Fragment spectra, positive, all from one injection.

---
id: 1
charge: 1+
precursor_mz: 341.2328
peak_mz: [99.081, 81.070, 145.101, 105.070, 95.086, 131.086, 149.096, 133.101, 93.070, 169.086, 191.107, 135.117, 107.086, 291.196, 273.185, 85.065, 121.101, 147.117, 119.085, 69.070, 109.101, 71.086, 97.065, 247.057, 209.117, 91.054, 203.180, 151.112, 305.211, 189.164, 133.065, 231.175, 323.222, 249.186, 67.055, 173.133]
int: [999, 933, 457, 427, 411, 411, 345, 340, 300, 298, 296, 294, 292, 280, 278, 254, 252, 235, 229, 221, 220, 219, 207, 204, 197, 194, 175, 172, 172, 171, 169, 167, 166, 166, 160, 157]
label: ["C6H11O+", "C6H9+", "C11H13+", "C8H9+", "C7H11+", "C10H11+", "C10H13O+", "C10H13+", "C7H9+", "C9H13O3+", null, "C10H15+", "C8H11+", "C18H27O3+ loss of CH6O2", "C18H25O2+ loss of CH8O3", "C5H9O+", "C9H13+", "C11H15+", "C9H11+", "C5H9+", "C8H13+", "C5H11+", "C6H9O+", null, "C12H17O3+", "C7H7+", "C15H23+", "C10H15O+", "C19H29O3+ loss of 2 H2O", "C14H21+", "C9H9O+", "C16H23O+", "C19H31O4+ loss of H2O", "C16H25O2+ loss of C3H8O3", "C5H7+", "C13H17+"]
Annotation: Ion formula probably C19H33O5+. RT 316 s.

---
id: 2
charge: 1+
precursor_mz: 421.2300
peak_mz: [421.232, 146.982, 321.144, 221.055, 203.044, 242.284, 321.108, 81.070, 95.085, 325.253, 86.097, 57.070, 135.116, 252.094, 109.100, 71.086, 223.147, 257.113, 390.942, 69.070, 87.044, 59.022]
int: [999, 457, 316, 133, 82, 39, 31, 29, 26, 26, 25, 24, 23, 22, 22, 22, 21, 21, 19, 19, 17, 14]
label: ["precursor", "C2H5NaO4P+", "C12H27NaO6P+", "C6H15NaO5P+", "C6H13NaO4P+", null, "C11H23NaO7P+", "C6H9+", "C7H11+", null, null, "C4H9+", null, null, "C8H13+", "C5H11+", null, null, null, "C5H9+", null, null]
Annotation: Likely formula C18H39O7P ([M+Na]+, ion C18H39NaO7P+). RT 318 s.
Chance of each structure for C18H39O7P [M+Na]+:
Tri(butoxyethyl)phosphate, CCCCOCCOP(=O)(OCCOCCCC)OCCOCCCC 0.17
not listed 0.83

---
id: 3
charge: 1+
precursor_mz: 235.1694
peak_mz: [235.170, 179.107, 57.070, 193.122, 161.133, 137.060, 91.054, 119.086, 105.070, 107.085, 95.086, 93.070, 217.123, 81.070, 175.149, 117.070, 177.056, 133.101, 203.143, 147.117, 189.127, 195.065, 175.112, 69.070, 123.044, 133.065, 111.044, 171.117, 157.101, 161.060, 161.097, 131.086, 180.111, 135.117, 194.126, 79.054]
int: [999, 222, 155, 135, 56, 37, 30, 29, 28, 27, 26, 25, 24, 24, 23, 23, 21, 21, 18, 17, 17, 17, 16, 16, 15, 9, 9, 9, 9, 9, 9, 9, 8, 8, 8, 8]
label: ["precursor", "C11H15O2+ loss of C4H8", "C4H9+", "C12H17O2+ loss of C3H6", "C12H17+ loss of C3H6O2", "C8H9O2+ loss of C7H14", "C7H7+", "C9H11+", "C8H9+", "C8H11+", "C7H11+", "C7H9+", null, "C6H9+", "C13H19+ loss of C2H4O2", "C9H9+", null, "C10H13+", "C14H19O+ loss of CH4O", "C11H15+ loss of C4H8O2", "C13H17O+ loss of C2H6O", null, "C12H15O+ loss of C3H8O", "C5H9+", "C7H7O2+", "C9H9O+", "C6H7O2+", "C13H15+ loss of C2H8O2", "C12H13+ loss of C3H10O2", null, null, null, null, null, null, null]
Annotation: The ion is C15H23O2+. RT 314 s.

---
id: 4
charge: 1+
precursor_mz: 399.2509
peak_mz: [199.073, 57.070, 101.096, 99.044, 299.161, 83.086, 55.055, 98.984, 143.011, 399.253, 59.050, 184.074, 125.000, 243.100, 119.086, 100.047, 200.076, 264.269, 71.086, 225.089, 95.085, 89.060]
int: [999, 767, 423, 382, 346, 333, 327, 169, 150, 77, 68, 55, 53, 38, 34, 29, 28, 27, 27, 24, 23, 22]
label: ["C6H16O5P+", "C4H9+ (piece *CCCC)", "C6H13O+ (piece *CCOCCCC)", "C5H7O2+", "C12H28O6P+ (piece *OP(=O)(OCCOCCCC)OCCOCCCC)", "C6H11+", "C4H7+", "H4O4P+", "C2H8O5P+", "precursor", "C3H7O+", null, "C2H6O4P+", null, null, null, null, null, null, null, null, null]
Annotation: [M+H]+ of C18H39O7P: Tri(butoxyethyl)phosphate, CCCCOCCOP(=O)(OCCOCCCC)OCCOCCCC. RT 317 s.
Chance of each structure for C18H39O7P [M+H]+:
Tri(butoxyethyl)phosphate, CCCCOCCOP(=O)(OCCOCCCC)OCCOCCCC 0.96
not listed 0.04

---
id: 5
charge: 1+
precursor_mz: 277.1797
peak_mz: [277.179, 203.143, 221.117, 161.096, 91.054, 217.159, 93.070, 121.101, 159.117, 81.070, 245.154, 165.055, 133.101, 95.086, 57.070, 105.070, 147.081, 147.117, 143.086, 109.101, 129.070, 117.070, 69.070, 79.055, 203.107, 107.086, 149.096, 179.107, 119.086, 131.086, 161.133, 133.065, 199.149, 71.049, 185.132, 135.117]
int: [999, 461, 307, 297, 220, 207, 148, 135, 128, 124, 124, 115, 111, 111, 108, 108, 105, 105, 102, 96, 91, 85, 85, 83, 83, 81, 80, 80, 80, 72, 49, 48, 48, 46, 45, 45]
label: ["precursor", "C14H19O+ loss of C3H6O2", "C13H17O3+ loss of C4H8", "C11H13O+", "C7H7+", "C15H21O+ loss of C2H4O2", "C7H9+", "C9H13+", "C12H15+", "C6H9+", "C16H21O2+ loss of CH4O", "C9H9O3+", "C10H13+", "C7H11+", "C4H9+", "C8H9+", "C10H11O+", "C11H15+", "C11H11+", "C8H13+", "C10H9+", "C9H9+", "C5H9+", "C6H7+", "C13H15O2+ loss of C4H10O", "C8H11+", "C10H13O+", "C11H15O2+ loss of C6H10O", "C9H11+", "C10H11+", "C12H17+", "C9H9O+", "C15H19+ loss of C2H6O3", "C4H7O+", "C14H17+ loss of C3H8O3", "C10H15+"]
Annotation: The ion is C17H25O3+. RT 310 s.

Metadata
Organism or sample type: Homo sapiens
Acquired on: Q Exactive
Study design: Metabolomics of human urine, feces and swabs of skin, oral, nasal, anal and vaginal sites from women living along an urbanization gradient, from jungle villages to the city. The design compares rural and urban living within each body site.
Sample metadata: extract: methanol; material: urine; clinical group: healthy; method: C18 positive ESI, Q Exactive
Study: Amerindians UrbanizationGradient
Repository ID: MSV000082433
